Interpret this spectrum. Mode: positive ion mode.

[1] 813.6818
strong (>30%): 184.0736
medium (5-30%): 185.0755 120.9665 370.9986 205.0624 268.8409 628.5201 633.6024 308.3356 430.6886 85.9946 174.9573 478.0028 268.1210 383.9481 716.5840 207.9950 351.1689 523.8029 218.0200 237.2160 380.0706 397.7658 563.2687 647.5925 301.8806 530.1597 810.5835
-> Fragments are those of a sphingomyelin. Mass fits SM 42:2;O2, C47H93N2O6P, as [M+H]+. It comes off at 481 s.
Peaks: 218.0200 = C7H9NO5P+

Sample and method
Mass spectrometer: maXis
Run type: blank
Project: 3D WinCF Tubes
Repository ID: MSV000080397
